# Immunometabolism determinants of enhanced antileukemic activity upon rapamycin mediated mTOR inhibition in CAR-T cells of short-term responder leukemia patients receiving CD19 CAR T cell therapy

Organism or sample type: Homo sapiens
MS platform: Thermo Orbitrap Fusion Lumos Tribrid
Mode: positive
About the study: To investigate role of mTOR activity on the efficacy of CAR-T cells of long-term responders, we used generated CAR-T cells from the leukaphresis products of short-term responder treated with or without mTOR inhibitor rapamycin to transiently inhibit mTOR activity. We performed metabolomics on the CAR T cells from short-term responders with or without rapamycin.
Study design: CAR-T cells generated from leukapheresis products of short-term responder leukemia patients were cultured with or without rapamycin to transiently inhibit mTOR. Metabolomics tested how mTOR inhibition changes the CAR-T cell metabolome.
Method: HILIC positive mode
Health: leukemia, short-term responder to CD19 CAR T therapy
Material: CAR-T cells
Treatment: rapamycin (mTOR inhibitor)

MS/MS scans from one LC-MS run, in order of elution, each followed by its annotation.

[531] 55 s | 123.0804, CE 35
DOMINANT	43.018 [C2H3O+ (C6H8 lost)] / 81.070 [C6H9+ (C2H2O lost)] / 123.080 [C8H11O+ (precursor)]
INTERMEDIATE	41.038 [C3H5+ (C5H6O lost)] / 53.038 [C4H5+ (C4H6O lost)] / 55.054 [C4H7+ (C4H4O lost)] / 67.054 [C5H7+ (C3H4O lost)] / 79.054 [C6H7+ (C2H4O lost)] / 80.049 / 80.057 / 95.085 [C7H11+ (CO lost)]
MINOR	42.034 / 60.044 / 72.989 / 96.044 / 107.049 [C7H7O+ (CH4 lost)]
Assignment: Ion formula C8H11O+; adduct and structure open. Confidence 1.00.

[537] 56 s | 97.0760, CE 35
DOMINANT	43.018 / 56.049 [C3H6N+ (C2H3N lost)] / 97.076 [C5H9N2+ (precursor)]
INTERMEDIATE	41.038 [C3H5+ (C2H4N2 lost)] / 42.034 [C2H4N+ (C3H5N lost)] / 69.045 [C3H5N2+ (C2H4 lost)] / 70.065 [C4H8N+ (HCN lost)]
MINOR	43.054 [C3H7+ (C2H2N2 lost)] / 52.973 / 55.018 / 69.070 / 79.054 / 82.052 / 91.863
Assignment: Ion formula C5H9N2+; adduct and structure open. Confidence 1.00.

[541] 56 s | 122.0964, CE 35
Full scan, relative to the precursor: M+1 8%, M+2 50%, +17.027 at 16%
DOMINANT	122.096 [C8H12N+ (precursor)]
INTERMEDIATE	79.054 [C6H7+ (C2H5N lost)]
MINOR	41.038 [C3H5+ (C5H7N lost)] / 42.034 [C2H4N+ (C6H8 lost)] / 53.038 [C4H5+ (C4H7N lost)] / 65.038 [C5H5+ (C3H7N lost)] / 77.038 [C6H5+ (C2H7N lost)] / 81.070 [C6H9+ (C2H3N lost)] / 94.065 [C6H8N+ (C2H4 lost)] / 95.049 / 106.065 [C7H8N+ (CH4 lost)] / 107.073 [C7H9N+•]
Assignment: Likely formula C8H11N ([M+H]+, ion C8H12N+). Class: Pyridines and derivatives. Confidence 0.98.
Ranked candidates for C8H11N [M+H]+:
  2,4,6-Trimethylpyridine, Cc1cc(C)nc(C)c1: 41%
  2,3,6-trimethylpyridine, Cc1ccc(C)c(C)n1: 6%
  none of these: 53%

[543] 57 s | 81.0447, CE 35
DOMINANT	40.018 [C2H2N+ (C2H3N lost)] / 54.034 [C3H4N+ (HCN lost)]
INTERMEDIATE	41.038 [C3H5+ (CN2 lost)] / 50.035 / 53.038 / 66.984
Assignment: Ion formula C4H5N2+; adduct and structure open. Confidence 1.00.

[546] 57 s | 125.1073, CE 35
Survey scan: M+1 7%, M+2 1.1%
DOMINANT	69.044 [C3H5N2+ (C4H8 lost)] / 125.107 [C7H13N2+ (precursor)]
INTERMEDIATE	57.070 [C4H9+ (C3H4N2 lost)] / 109.076 [C6H9N2+ (CH4 lost)] / 110.084
MINOR	41.038 [C3H5+ (C4H8N2 lost)] / 42.034 [C2H4N+ (C5H9N lost)] / 43.018 / 84.044 / 95.060 [C5H7N2+ (C2H6 lost)]
Assignment: Ion formula C7H13N2+; adduct and structure open. Class: Azoles. Confidence 1.00.

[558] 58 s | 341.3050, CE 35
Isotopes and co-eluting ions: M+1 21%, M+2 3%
DOMINANT	57.070 [C4H9+] / 71.085 [C5H11+] / 95.085 [C7H11+] / 341.304 [C21H41O3+ (precursor)]
INTERMEDIATE	55.054 [C4H7+] / 57.033 [C3H5O+] / 67.054 [C5H7+] / 69.070 [C5H9+] / 81.070 [C6H9+] / 83.085 [C6H11+] / 85.101 [C6H13+] / 97.101 [C7H13+] / 109.101 [C8H13+]
MINOR	89.059 / 123.116 [C9H15+]
Assignment: Ion formula C21H41O3+; adduct and structure open. Possibly formed in the source. Confidence 1.00.

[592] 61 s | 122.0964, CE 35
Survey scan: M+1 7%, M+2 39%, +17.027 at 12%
DOMINANT	122.096 [C8H12N+ (precursor)]
INTERMEDIATE	79.054 [C6H7+ (C2H5N lost)]
MINOR	41.038 [C3H5+ (C5H7N lost)] / 42.034 [C2H4N+ (C6H8 lost)] / 53.038 [C4H5+ (C4H7N lost)] / 65.038 [C5H5+ (C3H7N lost)] / 66.046 / 81.070 [C6H9+ (C2H3N lost)] / 95.049 / 106.065 [C7H8N+ (CH4 lost)] / 107.073 [C7H9N+•]
Assignment: Likely formula C8H11N ([M+H]+, ion C8H12N+). Confidence 0.97.
Ranked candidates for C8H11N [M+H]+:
  2,4,6-Trimethylpyridine, Cc1cc(C)nc(C)c1: 47%
  2,3,6-trimethylpyridine, Cc1ccc(C)c(C)n1: 15%
  none of these: 38%

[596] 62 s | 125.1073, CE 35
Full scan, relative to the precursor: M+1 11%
DOMINANT	69.044 [C3H5N2+ (C4H8 lost)] / 125.107 [C7H13N2+ (precursor)]
INTERMEDIATE	57.070 [C4H9+ (C3H4N2 lost)] / 109.076 [C6H9N2+ (CH4 lost)] / 110.084
MINOR	41.038 [C3H5+ (C4H8N2 lost)] / 42.034 [C2H4N+ (C5H9N lost)] / 43.018 / 84.044 / 95.060 [C5H7N2+ (C2H6 lost)] / 96.068
Assignment: Ion formula C7H13N2+; adduct and structure open. Confidence 1.00.

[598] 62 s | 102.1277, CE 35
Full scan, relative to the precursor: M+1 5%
DOMINANT	58.065 [C3H8N+ (C3H8 lost)] / 102.127 [C6H16N+ (precursor)]
INTERMEDIATE	74.096 [C4H12N+ (C2H4 lost)]
MINOR	42.034 / 43.018 / 44.049 [C2H6N+ (C4H10 lost)] / 46.065 [C2H8N+ (C4H8 lost)] / 61.028 / 72.081 [C4H10N+ (C2H6 lost)]
Assignment: Ion formula C6H16N+; adduct and structure open. Class: Organonitrogen compounds. Confidence 1.00.

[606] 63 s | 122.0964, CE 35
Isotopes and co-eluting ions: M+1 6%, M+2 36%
DOMINANT	42.034 [C2H4N+ (C6H8 lost)] / 83.060
MINOR	66.034 [C4H4N+ (C4H8 lost)] / 79.054 [C6H7+ (C2H5N lost)] / 107.060
Assignment: Likely formula C8H11N ([M+H]+, ion C8H12N+). Confidence 0.94.
Ranked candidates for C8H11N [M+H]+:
  Phenethylamine, NCCc1ccccc1: 9%
  2,6-Xylidine, Cc1cccc(C)c1N: 4%
  none of these: 87%

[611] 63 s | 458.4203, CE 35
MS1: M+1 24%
DOMINANT	98.096 [C6H12N+] / 156.138 [C9H18NO+] / 174.149 [C9H20NO2+] / 458.420 [C27H56NO4+ (precursor)]
INTERMEDIATE	325.310 [C21H41O2+]
MINOR	57.070 [C4H9+] / 59.049 [C3H7O+] / 71.085 [C5H11+] / 81.070 [C6H9+] / 95.085 [C7H11+] / 114.091 [C6H12NO+] / 116.107 [C6H14NO+]
Assignment: Ion formula C27H56NO4+; adduct and structure open. Class: Fatty Acyls. Confidence 0.97.

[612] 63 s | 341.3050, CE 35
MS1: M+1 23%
DOMINANT	57.070 [C4H9+] / 71.085 [C5H11+] / 85.101 [C6H13+] / 95.085 [C7H11+] / 341.304 [C21H41O3+ (precursor)]
INTERMEDIATE	55.054 [C4H7+] / 57.033 [C3H5O+] / 67.054 [C5H7+] / 69.070 [C5H9+] / 81.070 [C6H9+] / 83.085 [C6H11+] / 97.101 [C7H13+] / 109.101 [C8H13+]
MINOR	89.059 / 123.116 [C9H15+]
Assignment: Ion formula C21H41O3+; adduct and structure open. Possibly formed in the source. Confidence 1.00.

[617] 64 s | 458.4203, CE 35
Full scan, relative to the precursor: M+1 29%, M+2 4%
DOMINANT	98.096 [C6H12N+] / 156.138 [C9H18NO+] / 174.149 [C9H20NO2+] / 175.152 / 326.313
INTERMEDIATE	57.070 [C4H9+] / 99.100 / 116.107 [C6H14NO+] / 157.141 / 325.310 [C21H41O2+]
MINOR	59.049 [C3H7O+] / 69.070 [C5H9+] / 71.085 [C5H11+] / 81.070 [C6H9+] / 85.101 [C6H13+] / 95.085 [C7H11+] / 114.091 [C6H12NO+]
Assignment: Likely formula C27H55NO4 ([M+H]+, ion C27H56NO4+). Class: Fatty Acyls. Confidence 0.96.

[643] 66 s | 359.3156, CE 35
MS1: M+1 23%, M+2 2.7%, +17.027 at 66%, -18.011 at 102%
DOMINANT	57.070 [C4H9+] / 71.085 [C5H11+] / 81.070 [C6H9+] / 85.101 [C6H13+] / 95.085 [C7H11+] / 342.308
INTERMEDIATE	55.054 [C4H7+] / 58.073 / 67.054 [C5H7+] / 69.070 [C5H9+] / 72.089 / 82.073 / 83.085 [C6H11+] / 86.104 / 96.089 / 97.101 [C7H13+] / 98.104 / 109.101 [C8H13+] / 110.104 / 123.117 [C9H15+] / 268.271
MINOR	56.057 / 57.033 [C3H5O+] / 68.057 / 70.073 / 75.044 [C3H7O2+] / 84.089 / 111.117 [C8H15+] / 112.120 / 124.120 / 137.132 [C10H17+] / 138.136 / 286.282
Assignment: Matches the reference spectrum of MG 18:0: C21H42O4, ion [M+H]+. The spectrum gives chain length, not branching or attachment site. Belongs to monoacylglycerol.

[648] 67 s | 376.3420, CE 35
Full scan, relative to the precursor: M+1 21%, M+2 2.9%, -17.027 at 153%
DOMINANT	57.070 [C4H9+] / 71.085 [C5H11+] / 81.070 [C6H9+] / 85.101 [C6H13+] / 95.085 [C7H11+] / 97.101 [C7H13+] / 268.271 / 342.308
INTERMEDIATE	55.054 [C4H7+] / 58.073 / 67.054 [C5H7+] / 69.070 [C5H9+] / 72.089 / 82.073 / 83.085 [C6H11+] / 96.089 / 98.104 / 109.101 [C8H13+] / 110.104 / 123.117 [C9H15+]
MINOR	57.033 [C3H5O+] / 70.073 / 72.894 / 75.044 [C3H7O2+] / 84.089 / 86.104 / 111.117 [C8H15+] / 124.120 / 125.977 / 137.132 [C10H17+] / 187.131 / 250.261 / 267.268 [C18H35O+] / 286.282 / 360.317
Assignment: [M+NH4]+ of MG 18:0, C21H42O4. Confidence 0.91.

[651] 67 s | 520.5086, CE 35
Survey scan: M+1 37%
DOMINANT	264.268 [C18H34N+] / 265.272
INTERMEDIATE	282.279 [C18H36NO+] / 283.282
MINOR	82.065 [C5H8N+] / 252.268 [C17H34N+] / 253.272
Assignment: [M+H-H2O]+ of Cer 18:1;O2/16:0, C34H67NO3 (rule-based lipid annotation).

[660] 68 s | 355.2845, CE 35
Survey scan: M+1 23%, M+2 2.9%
DOMINANT	55.054 [C4H7+] / 57.033 [C3H5O+] / 57.070 [C4H9+] / 67.054 [C5H7+] / 69.070 [C5H9+] / 71.085 [C5H11+] / 81.070 [C6H9+] / 82.073 / 83.085 [C6H11+] / 85.101 [C6H13+] / 95.085 [C7H11+] / 96.089 / 97.101 [C7H13+] / 109.101 [C8H13+]
INTERMEDIATE	58.073 / 68.057 / 70.073 / 72.089 / 84.089 / 86.104 / 93.070 [C7H9+] / 98.104 / 99.080 [C6H11O+] / 107.085 [C8H11+] / 110.104 / 111.117 [C8H15+] / 112.120 / 113.096 [C7H13O+] / 123.117 [C9H15+] / 124.120 / 155.143 [C10H19O+] / 246.230 / 254.256 / 264.240 / 300.262
MINOR	236.245
Assignment: Ion formula C21H39O4+; adduct and structure open. Confidence 0.97.

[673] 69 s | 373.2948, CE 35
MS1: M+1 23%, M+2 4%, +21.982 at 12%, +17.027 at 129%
DOMINANT	55.054 [C4H7+] / 57.070 [C4H9+] / 67.054 [C5H7+] / 69.070 [C5H9+] / 71.085 [C5H11+] / 81.070 [C6H9+] / 82.073 / 83.085 [C6H11+] / 85.101 [C6H13+] / 95.085 [C7H11+] / 96.089 / 97.101 [C7H13+] / 109.101 [C8H13+] / 110.104 / 300.261 / 356.287
INTERMEDIATE	57.033 [C3H5O+] / 58.073 / 68.058 / 70.073 / 72.089 / 84.089 / 86.104 / 93.070 [C7H9+] / 97.065 [C6H9O+] / 98.104 / 99.080 [C6H11O+] / 111.117 [C8H15+] / 112.120 / 123.117 [C9H15+] / 124.120 / 134.104 / 147.117 / 246.229 / 262.940 / 264.241
Assignment: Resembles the [M+H]+ spectrum of MG 16:0 (m/z 331.2843); the precursor differs by +C2H2O. Ion C21H41O5+, neutral C21H40O5. The scaffold is a hypothesis.
